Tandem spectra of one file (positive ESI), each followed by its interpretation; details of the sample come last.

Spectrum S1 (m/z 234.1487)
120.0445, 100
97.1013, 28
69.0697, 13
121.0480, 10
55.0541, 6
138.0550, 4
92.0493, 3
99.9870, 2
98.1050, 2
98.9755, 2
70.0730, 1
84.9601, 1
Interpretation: Ion formula C14H20NO2+; adduct and structure open. Retention 1405 s.
Annotated peaks: 138.0550 C7H8NO2+ (C7H12 lost); 120.0445 C7H6NO+ (C7H14O lost); 97.1013 C7H13+ (C7H7NO2 lost); 69.0697 C5H9+ (C9H11NO2 lost); 55.0541 C4H7+ (C10H13NO2 lost)

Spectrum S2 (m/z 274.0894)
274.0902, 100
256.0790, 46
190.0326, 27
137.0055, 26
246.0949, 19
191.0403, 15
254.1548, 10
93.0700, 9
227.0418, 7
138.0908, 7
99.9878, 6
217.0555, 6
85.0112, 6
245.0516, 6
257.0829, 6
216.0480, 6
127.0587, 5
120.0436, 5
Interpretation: C15H16NO2S+; most likely C15H15NO2S as [M+H]+. No structure assigned. Retention 1487 s.
Annotated peaks: 274.0902 C15H16NO2S+ precursor; 256.0790 C15H14NOS+ (H2O lost); 246.0949 C14H16NOS+ (CO lost); 245.0516 C13H11NO2S+•; 217.0555 C12H11NOS+•; 216.0480 C12H10NOS+ (C3H6O lost); 191.0403 C10H9NOS+•; 190.0326 C10H8NOS+ (C5H8O lost); 138.0908 C8H12NO+ (C7H4OS lost); 137.0055 C7H5OS+ (C8H11NO lost); 127.0587 C7H11S+ (C8H5NO2 lost); 93.0700 C7H9+ (C8H7NO2S lost); 85.0112 C4H5S+ (C11H11NO2 lost)

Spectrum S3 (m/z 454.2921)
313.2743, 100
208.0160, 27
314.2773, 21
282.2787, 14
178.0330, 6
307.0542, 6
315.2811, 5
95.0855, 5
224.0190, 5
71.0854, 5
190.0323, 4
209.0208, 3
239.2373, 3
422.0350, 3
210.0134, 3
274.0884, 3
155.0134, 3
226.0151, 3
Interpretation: lysophosphatidylethanolamine; LPE 16:0; C21H44NO7P; [M+H]+. Branching and the place of the chain on the backbone are not determined. Retention 1284 s.
Annotated peaks: 313.2743 C19H37O3+ (C2H8NO4P lost); 282.2787 C18H36NO+ (C3H9O6P lost); 95.0855 C7H11+; 71.0854 C5H11+

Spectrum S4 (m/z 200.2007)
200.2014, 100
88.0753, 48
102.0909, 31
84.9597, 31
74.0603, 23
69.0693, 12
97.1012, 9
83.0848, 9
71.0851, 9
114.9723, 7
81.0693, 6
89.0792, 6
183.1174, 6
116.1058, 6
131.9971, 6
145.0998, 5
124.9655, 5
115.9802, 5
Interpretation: C12H26NO+; most likely C12H25NO as [M+H]+. No structure assigned. Retention 1361 s.
Chance of each structure for C12H25NO [M+H]+: 0.50 Dodecanamide, CCCCCCCCCCCC(N)=O; 0.50 not listed
Annotated peaks: 200.2014 C12H26NO+ precursor; 102.0909 C5H12NO+ (C7H14 lost); 97.1012 C7H13+ (C5H13NO lost); 88.0753 C4H10NO+ (C8H16 lost); 83.0848 C6H11+ (C6H15NO lost); 81.0693 C6H9+ (C6H17NO lost); 74.0603 C3H8NO+ (C9H18 lost); 71.0851 C5H11+ (C7H15NO lost); 69.0693 C5H9+ (C7H17NO lost)

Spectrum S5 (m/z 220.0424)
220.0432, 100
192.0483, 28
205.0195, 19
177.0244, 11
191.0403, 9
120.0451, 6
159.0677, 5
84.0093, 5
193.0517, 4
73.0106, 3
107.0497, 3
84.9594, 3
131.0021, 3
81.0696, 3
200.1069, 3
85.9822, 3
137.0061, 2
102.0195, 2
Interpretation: Ion formula C11H10NO2S+; adduct and structure open. Retention 1256 s.
Annotated peaks: 220.0432 C11H10NO2S+ precursor; 205.0195 C10H7NO2S+•; 192.0483 C10H10NOS+ (CO lost); 191.0403 C10H9NOS+•; 177.0244 C9H7NOS+•; 159.0677 C10H9NO+•; 137.0061 C7H5OS+ (C4H5NO lost); 120.0451 C7H6NO+ (C4H4OS lost); 107.0497 C7H7O+ (C4H3NOS lost); 73.0106 C3H5S+ (C8H5NO2 lost)

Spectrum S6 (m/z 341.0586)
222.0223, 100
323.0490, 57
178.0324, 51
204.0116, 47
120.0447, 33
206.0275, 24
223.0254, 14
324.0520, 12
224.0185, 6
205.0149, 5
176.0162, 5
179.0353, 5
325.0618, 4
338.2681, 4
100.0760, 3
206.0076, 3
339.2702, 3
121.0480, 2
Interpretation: C17H13N2O4S+; most likely C17H12N2O4S as [M+H]+. No structure assigned. Likely class: Benzene and substituted derivatives. Retention 1241 s.
Annotated peaks: 323.0490 C17H11N2O3S+ (H2O lost); 222.0223 C10H8NO3S+ (C7H5NO lost); 206.0275 C10H8NO2S+ (C7H5NO2 lost); 204.0116 C10H6NO2S+ (C7H7NO2 lost); 178.0324 C9H8NOS+ (C8H5NO3 lost); 176.0162 C9H6NOS+ (C8H7NO3 lost); 120.0447 C7H6NO+

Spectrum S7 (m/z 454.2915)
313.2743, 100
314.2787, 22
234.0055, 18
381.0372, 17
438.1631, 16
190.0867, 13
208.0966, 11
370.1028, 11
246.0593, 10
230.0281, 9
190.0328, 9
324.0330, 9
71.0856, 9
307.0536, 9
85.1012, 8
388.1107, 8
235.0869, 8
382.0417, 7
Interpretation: Level 3: LPE 16:0 | C21H44NO7P | [M+H]+. Retention 1259 s.
Annotated peaks: 313.2743 C19H37O3+ (C2H8NO4P lost); 208.0966 C11H14NO3+; 190.0867 C11H12NO2+; 85.1012 C6H13+; 71.0856 C5H11+

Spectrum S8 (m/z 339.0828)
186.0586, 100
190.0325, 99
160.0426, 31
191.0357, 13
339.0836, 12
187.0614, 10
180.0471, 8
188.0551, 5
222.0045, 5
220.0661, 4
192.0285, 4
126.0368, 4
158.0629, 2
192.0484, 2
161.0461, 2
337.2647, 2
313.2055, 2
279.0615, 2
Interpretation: Level 3: C15H18N2O3S2 | [M+H]+ | Pyochelin Methyl Ester or isomer | COC(=O)C1CSC(C2CSC(c3ccccc3O)=N2)N1C. Retention 1366 s.
Annotated peaks: 339.0836 C15H19N2O3S2+ precursor; 222.0045 C10H8NOS2+ (C5H11NO2 lost); 190.0325 C10H8NOS+ (C5H11NO2S lost); 186.0586 C8H12NO2S+ (C7H7NOS lost); 180.0471 C9H10NOS+ (C6H9NO2S lost); 160.0426 C6H10NO2S+ (C9H9NOS lost); 158.0629 C7H12NOS+ (C8H7NO2S lost); 126.0368 C6H8NS+

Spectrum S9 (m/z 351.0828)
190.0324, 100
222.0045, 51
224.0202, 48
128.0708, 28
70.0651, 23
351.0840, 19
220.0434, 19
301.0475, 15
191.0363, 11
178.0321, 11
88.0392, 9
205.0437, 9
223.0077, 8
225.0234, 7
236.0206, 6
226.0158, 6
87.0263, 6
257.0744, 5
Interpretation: C16H19N2O3S2+; most likely C16H18N2O3S2 as [M+H]+. No structure assigned. Retention 1255 s.
Annotated peaks: 351.0840 C16H19N2O3S2+ precursor; 301.0475 C15H13N2OS2+ (CH6O2 lost); 257.0744 C14H13N2OS+ (C2H6O2S lost); 236.0206 C11H10NOS2+ (C5H9NO2 lost); 224.0202 C10H10NOS2+ (C6H9NO2 lost); 222.0045 C10H8NOS2+ (C6H11NO2 lost); 220.0434 C11H10NO2S+ (C5H9NOS lost); 205.0437 C10H9N2OS+ (C6H10O2S lost); 190.0324 C10H8NOS+ (C6H11NO2S lost); 178.0321 C9H8NOS+ (C7H11NO2S lost); 128.0708 C6H10NO2+; 88.0392 C3H6NO2+; 87.0263 C4H7S+; 70.0651 C4H8N+

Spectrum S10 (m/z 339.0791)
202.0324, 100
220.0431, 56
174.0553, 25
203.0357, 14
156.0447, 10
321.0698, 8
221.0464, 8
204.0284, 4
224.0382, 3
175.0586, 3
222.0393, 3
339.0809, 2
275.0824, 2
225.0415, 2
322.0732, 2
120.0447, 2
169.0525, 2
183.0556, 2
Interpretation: Ion formula C18H15N2O3S+; adduct and structure open. Likely class: Benzene and substituted derivatives. Retention 1299 s.
Annotated peaks: 339.0809 C18H15N2O3S+ precursor; 321.0698 C18H13N2O2S+ (H2O lost); 220.0431 C11H10NO2S+ (C7H5NO lost); 202.0324 C11H8NOS+ (C7H7NO2 lost); 174.0553 C10H8NO2+ (C8H7NOS lost); 156.0447 C10H6NO+ (C8H9NO2S lost)

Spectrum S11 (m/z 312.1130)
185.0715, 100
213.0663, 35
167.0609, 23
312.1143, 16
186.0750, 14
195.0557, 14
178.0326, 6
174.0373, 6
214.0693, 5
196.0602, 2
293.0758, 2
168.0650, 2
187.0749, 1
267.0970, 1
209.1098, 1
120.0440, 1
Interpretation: C20H14N3O+; most likely C20H13N3O as [M+H]+. No structure assigned. Retention 1278 s.
Chance of each structure for C20H13N3O [M+H]+: 0.16 (1H-Indol-3-yl)(9H-pyrido[3,4-b]indol-1-yl)methanone, O=C(c1c[nH]c2ccccc12)c1nccc2c1[nH]c1ccccc12; 0.10 Marinoquinoline F, O=C(c1c[nH]c2ccccc12)c1nc2ccccc2c2cc[nH]c12; 0.74 not listed
Annotated peaks: 312.1143 C20H14N3O+ precursor; 195.0557 C12H7N2O+ (C8H7N lost); 185.0715 C11H9N2O+ (C9H5N lost); 167.0609 C11H7N2+ (C9H7NO lost)

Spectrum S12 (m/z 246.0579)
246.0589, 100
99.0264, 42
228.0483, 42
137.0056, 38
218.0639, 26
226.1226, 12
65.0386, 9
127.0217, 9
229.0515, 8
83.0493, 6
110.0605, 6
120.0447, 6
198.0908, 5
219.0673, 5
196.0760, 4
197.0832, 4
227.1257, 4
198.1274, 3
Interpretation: Ion formula C13H12NO2S+; adduct and structure open. Retention 1308 s.
Annotated peaks: 246.0589 C13H12NO2S+ precursor; 228.0483 C13H10NOS+ (H2O lost); 218.0639 C12H12NOS+ (CO lost); 198.0908 C13H12NO+ (OS lost); 196.0760 C13H10NO+ (H2OS lost); 137.0056 C7H5OS+ (C6H7NO lost); 127.0217 C6H7OS+ (C7H5NO lost); 120.0447 C7H6NO+ (C6H6OS lost); 110.0605 C6H8NO+ (C7H4OS lost); 99.0264 C5H7S+ (C8H5NO2 lost); 83.0493 C5H7O+ (C8H5NOS lost); 65.0386 C5H5+ (C8H7NO2S lost)

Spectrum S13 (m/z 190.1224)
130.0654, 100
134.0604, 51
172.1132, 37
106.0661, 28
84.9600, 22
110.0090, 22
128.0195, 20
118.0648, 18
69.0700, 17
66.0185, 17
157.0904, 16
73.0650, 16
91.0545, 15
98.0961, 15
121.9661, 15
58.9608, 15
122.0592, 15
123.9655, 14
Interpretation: Ion formula C12H16NO+; adduct and structure open. Retention 1294 s.
Annotated peaks: 172.1132 C12H14N+ (H2O lost); 134.0604 C8H8NO+ (C4H8 lost); 130.0654 C9H8N+ (C3H8O lost); 118.0648 C8H8N+ (C4H8O lost); 106.0661 C7H8N+ (C5H8O lost); 98.0961 C6H12N+ (C6H4O lost); 91.0545 C7H7+ (C5H9NO lost); 73.0650 C4H9O+ (C8H7N lost); 69.0700 C5H9+ (C7H7NO lost)

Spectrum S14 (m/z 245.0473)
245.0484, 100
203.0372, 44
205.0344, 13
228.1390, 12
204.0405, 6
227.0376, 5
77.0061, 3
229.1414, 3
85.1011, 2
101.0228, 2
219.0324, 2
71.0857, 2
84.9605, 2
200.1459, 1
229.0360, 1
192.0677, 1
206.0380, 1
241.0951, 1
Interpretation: C13H10ClN2O+; most likely C13H9ClN2O as [M+H]+. No structure assigned. Retention 1377 s.
Chance of each structure for C13H9ClN2O [M+H]+: 0.05 CC(=O)c1nccc2c1[nH]c1ccc(Cl)cc12 (in silico); 0.04 1-(7-chloro-9H-pyrido[3,4-b]indol-1-yl)ethanone, CC(=O)c1nccc2c1[nH]c1cc(Cl)ccc12; 0.03 CC(=O)c1nccc2c1[nH]c1c(Cl)cccc12 (in silico); 0.88 not listed
Annotated peaks: 245.0484 C13H10ClN2O+ precursor; 227.0376 C13H8ClN2+ (H2O lost); 219.0324 C11H8ClN2O+ (C2H2 lost); 203.0372 C11H8ClN2+ (C2H2O lost)

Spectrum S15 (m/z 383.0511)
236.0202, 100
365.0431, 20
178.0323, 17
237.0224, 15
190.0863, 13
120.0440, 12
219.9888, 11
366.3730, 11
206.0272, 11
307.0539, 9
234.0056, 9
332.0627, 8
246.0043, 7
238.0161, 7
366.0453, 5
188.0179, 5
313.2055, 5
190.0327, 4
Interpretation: C19H15N2O3S2+; most likely C19H14N2O3S2 as [M+H]+. No structure assigned. Retention 1369 s.
Annotated peaks: 365.0431 C19H13N2O2S2+ (H2O lost); 307.0539 C17H11N2O2S+ (C2H4OS lost); 246.0043 C12H8NOS2+ (C7H7NO2 lost); 236.0202 C11H10NOS2+ (C8H5NO2 lost); 219.9888 C10H6NOS2+ (C9H9NO2 lost); 206.0272 C10H8NO2S+ (C9H7NOS lost); 190.0327 C10H8NOS+ (C9H7NO2S lost); 178.0323 C9H8NOS+; 120.0440 C7H6NO+

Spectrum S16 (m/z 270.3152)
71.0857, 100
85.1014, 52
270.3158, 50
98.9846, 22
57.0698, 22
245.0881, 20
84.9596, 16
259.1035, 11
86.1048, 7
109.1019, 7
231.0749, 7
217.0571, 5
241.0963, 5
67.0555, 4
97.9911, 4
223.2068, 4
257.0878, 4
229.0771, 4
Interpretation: Ion formula C18H40N+; adduct and structure open. Retention 1398 s.
Annotated peaks: 270.3158 C18H40N+ precursor; 85.1014 C6H13+ (C12H27N lost); 71.0857 C5H11+ (C13H29N lost); 57.0698 C4H9+

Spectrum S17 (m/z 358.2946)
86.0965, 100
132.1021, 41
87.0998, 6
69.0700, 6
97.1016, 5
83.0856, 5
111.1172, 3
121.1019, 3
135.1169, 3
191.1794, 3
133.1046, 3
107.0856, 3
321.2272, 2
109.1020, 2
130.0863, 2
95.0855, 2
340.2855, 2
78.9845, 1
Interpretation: Ion formula C20H40NO4+; adduct and structure open. Likely class: Carboxylic acids and derivatives. Retention 1460 s.
Annotated peaks: 132.1021 C6H14NO2+; 97.1016 C7H13+; 86.0965 C5H12N+; 83.0856 C6H11+; 69.0700 C5H9+

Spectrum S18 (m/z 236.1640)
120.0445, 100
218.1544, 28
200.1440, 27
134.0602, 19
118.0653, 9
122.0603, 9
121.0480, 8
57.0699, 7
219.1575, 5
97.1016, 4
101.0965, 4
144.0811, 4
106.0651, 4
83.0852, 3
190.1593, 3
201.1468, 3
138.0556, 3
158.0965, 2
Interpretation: C14H22NO2+; most likely C14H21NO2 as [M+H]+. No structure assigned. Likely class: Benzene and substituted derivatives. Retention 1483 s.
Annotated peaks: 218.1544 C14H20NO+ (H2O lost); 200.1440 C14H18N+ (2 H2O lost); 134.0602 C8H8NO+ (C6H14O lost); 122.0603 C7H8NO+ (C7H14O lost); 120.0445 C7H6NO+ (C7H16O lost); 118.0653 C8H8N+ (C6H14O2 lost); 101.0965 C6H13O+ (C8H9NO lost); 97.1016 C7H13+ (C7H9NO2 lost); 57.0699 C4H9+ (C10H13NO2 lost)

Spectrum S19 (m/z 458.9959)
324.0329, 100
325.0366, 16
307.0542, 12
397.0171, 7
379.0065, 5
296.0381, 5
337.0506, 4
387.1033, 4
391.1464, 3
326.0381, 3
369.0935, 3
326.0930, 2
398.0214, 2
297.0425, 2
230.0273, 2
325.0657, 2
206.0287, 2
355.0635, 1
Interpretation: Unassigned. Retention 1330 s.

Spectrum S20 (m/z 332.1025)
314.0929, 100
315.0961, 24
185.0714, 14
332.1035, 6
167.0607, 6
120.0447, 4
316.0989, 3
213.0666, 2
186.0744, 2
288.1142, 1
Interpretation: C19H14N3O3+; most likely C19H13N3O3 as [M+H]+. No structure assigned. Retention 1287 s.
Annotated peaks: 332.1035 C19H14N3O3+ precursor; 314.0929 C19H12N3O2+ (H2O lost); 185.0714 C11H9N2O+ (C8H5NO2 lost); 167.0607 C11H7N2+ (C8H7NO3 lost)

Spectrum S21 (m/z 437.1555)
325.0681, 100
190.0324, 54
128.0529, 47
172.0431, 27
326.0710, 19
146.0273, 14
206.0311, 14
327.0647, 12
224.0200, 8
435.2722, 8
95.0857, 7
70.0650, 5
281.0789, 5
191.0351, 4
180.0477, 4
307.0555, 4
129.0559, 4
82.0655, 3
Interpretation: C21H29N2O4S2+; most likely C21H28N2O4S2 as [M+H]+. No structure assigned. Retention 1380 s.
Annotated peaks: 325.0681 C14H17N2O3S2+ (C7H12O lost); 281.0789 C13H17N2OS2+ (C8H12O3 lost); 224.0200 C10H10NOS2+; 206.0311 C7H12NO2S2+; 190.0324 C10H8NOS+; 180.0477 C9H10NOS+; 172.0431 C7H10NO2S+; 146.0273 C5H8NO2S+; 128.0529 C6H10NS+; 95.0857 C7H11+; 70.0650 C4H8N+

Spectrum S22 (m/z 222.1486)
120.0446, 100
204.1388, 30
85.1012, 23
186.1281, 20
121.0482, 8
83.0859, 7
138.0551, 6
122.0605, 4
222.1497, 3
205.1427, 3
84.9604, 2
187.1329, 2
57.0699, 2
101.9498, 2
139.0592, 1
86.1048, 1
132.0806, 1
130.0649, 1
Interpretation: Ion formula C13H20NO2+; adduct and structure open. Retention 1366 s.
Annotated peaks: 222.1497 C13H20NO2+ precursor; 204.1388 C13H18NO+ (H2O lost); 186.1281 C13H16N+ (2 H2O lost); 138.0551 C7H8NO2+ (C6H12 lost); 120.0446 C7H6NO+ (C6H14O lost); 85.1012 C6H13+ (C7H7NO2 lost); 83.0859 C6H11+ (C7H9NO2 lost)

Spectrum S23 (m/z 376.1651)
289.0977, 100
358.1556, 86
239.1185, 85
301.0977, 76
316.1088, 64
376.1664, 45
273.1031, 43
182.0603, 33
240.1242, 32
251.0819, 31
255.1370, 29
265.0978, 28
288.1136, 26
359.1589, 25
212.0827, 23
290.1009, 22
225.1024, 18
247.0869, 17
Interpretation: Ion formula probably C22H22N3O3+. Retention 1288 s.
Annotated peaks: 376.1664 C22H22N3O3+ precursor; 358.1556 C22H20N3O2+ (H2O lost); 316.1088 C19H14N3O2+ (C3H8O lost); 301.0977 C19H13N2O2+ (C3H9NO lost); 289.0977 C18H13N2O2+ (C4H9NO lost); 288.1136 C18H14N3O+ (C4H8O2 lost); 273.1031 C18H13N2O+ (C4H9NO2 lost); 265.0978 C16H13N2O2+ (C6H9NO lost); 255.1370 C15H17N3O+•; 251.0819 C15H11N2O2+ (C7H11NO lost); 247.0869 C16H11N2O+ (C6H11NO2 lost); 239.1185 C15H15N2O+ (C7H7NO2 lost); 225.1024 C14H13N2O+ (C8H9NO2 lost); 212.0827 C12H10N3O+ (C10H12O2 lost); 182.0603 C12H8NO+ (C10H14N2O2 lost)

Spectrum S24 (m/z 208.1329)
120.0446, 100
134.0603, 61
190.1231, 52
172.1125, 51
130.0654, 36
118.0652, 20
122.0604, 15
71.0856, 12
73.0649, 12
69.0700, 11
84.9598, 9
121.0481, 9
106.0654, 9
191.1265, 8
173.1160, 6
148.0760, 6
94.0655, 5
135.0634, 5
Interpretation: Ion formula C12H18NO2+; adduct and structure open. Likely class: Benzene and substituted derivatives. Retention 1293 s.
Annotated peaks: 190.1231 C12H16NO+ (H2O lost); 172.1125 C12H14N+ (2 H2O lost); 148.0760 C9H10NO+ (C3H8O lost); 134.0603 C8H8NO+ (C4H10O lost); 130.0654 C9H8N+ (C3H10O2 lost); 122.0604 C7H8NO+ (C5H10O lost); 120.0446 C7H6NO+ (C5H12O lost); 118.0652 C8H8N+ (C4H10O2 lost); 106.0654 C7H8N+ (C5H10O2 lost); 94.0655 C6H8N+ (C6H10O2 lost); 73.0649 C4H9O+ (C8H9NO lost); 71.0856 C5H11+ (C7H7NO2 lost); 69.0700 C5H9+ (C7H9NO2 lost)

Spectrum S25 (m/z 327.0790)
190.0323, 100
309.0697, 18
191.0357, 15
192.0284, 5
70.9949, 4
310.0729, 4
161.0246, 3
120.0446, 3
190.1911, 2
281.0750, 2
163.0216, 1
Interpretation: C17H15N2O3S+; most likely C17H14N2O3S as [M+H]+. No structure assigned. Likely class: Benzene and substituted derivatives. Retention 1312 s.
Annotated peaks: 309.0697 C17H13N2O2S+ (H2O lost); 190.0323 C10H8NOS+ (C7H7NO2 lost); 70.9949 C3H3S+

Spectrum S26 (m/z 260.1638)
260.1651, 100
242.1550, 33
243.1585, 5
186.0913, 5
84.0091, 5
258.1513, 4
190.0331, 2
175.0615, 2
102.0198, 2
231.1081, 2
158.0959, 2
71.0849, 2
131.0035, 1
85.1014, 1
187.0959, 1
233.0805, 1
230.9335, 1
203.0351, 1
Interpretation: Ion formula C16H22NO2+; adduct and structure open. Retention 1474 s.
Annotated peaks: 260.1651 C16H22NO2+ precursor; 242.1550 C16H20NO+ (H2O lost); 186.0913 C12H12NO+ (C4H10O lost); 158.0959 C11H12N+ (C5H10O2 lost); 84.0091 C3H2NO2+ (C13H20 lost); 71.0849 C5H11+ (C11H11NO2 lost)

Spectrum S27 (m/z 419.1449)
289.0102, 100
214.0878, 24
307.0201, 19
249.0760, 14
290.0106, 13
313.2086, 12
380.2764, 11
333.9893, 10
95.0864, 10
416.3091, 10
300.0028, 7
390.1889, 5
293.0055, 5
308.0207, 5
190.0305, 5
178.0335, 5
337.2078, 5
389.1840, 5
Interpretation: Ion formula C21H27N2O3S2+; adduct and structure open. This ion alone may not settle the call. Retention 1457 s.
Annotated peaks: 307.0201 C13H11N2O3S2+ (C8H16 lost); 293.0055 C12H9N2O3S2+ (C9H18 lost); 289.0102 C13H9N2O2S2+ (C8H18O lost); 249.0760 C14H17S2+ (C7H10N2O3 lost); 95.0864 C7H11+

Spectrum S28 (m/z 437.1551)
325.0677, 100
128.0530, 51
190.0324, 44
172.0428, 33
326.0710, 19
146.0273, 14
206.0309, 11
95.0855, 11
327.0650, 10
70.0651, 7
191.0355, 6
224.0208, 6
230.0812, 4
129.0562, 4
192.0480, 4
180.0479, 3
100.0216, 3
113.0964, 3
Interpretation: C21H29N2O4S2+; most likely C21H28N2O4S2 as [M+H]+. No structure assigned. Likely class: Carboxylic acids and derivatives. Retention 1411 s.
Annotated peaks: 325.0677 C14H17N2O3S2+ (C7H12O lost); 224.0208 C10H10NOS2+; 206.0309 C7H12NO2S2+; 190.0324 C10H8NOS+; 172.0428 C7H10NO2S+; 146.0273 C5H8NO2S+; 128.0530 C6H10NS+; 95.0855 C7H11+; 70.0651 C4H8N+

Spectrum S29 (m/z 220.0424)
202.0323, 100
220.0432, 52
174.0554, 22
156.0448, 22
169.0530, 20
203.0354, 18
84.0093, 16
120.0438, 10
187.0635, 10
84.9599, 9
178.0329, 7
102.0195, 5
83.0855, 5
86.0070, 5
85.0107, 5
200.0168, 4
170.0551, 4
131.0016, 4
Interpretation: C11H10NO2S+; most likely C11H9NO2S as [M+H]+. No structure assigned. Retention 1298 s.
Chance of each structure for C11H9NO2S [M+H]+: 0.05 1-(4-hydroxy-2-sulfanylidene-1H-quinolin-3-yl)ethanone, CC(=O)c1c(O)c2ccccc2[nH]c1=S; 0.05 O=c1c2c([nH]c3ccccc13)SCC2O (in silico); 0.90 not listed
Annotated peaks: 220.0432 C11H10NO2S+ precursor; 202.0323 C11H8NOS+ (H2O lost); 187.0635 C11H9NO2+•; 178.0329 C9H8NOS+ (C2H2O lost); 174.0554 C10H8NO2+ (CH2S lost); 169.0530 C11H7NO+•; 156.0448 C10H6NO+ (CH4OS lost); 120.0438 C7H6NO+ (C4H4OS lost); 86.0070 C3H4NS+ (C8H6O2 lost)

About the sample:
Organism or sample type: Pseudomonas protegens
Instrument: maXis
Study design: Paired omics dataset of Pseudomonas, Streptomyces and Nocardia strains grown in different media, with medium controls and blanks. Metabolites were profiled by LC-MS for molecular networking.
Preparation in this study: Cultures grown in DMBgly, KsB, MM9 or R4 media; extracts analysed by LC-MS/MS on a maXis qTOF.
Sample metadata: strain: Pf5; medium: DMBgly
Title: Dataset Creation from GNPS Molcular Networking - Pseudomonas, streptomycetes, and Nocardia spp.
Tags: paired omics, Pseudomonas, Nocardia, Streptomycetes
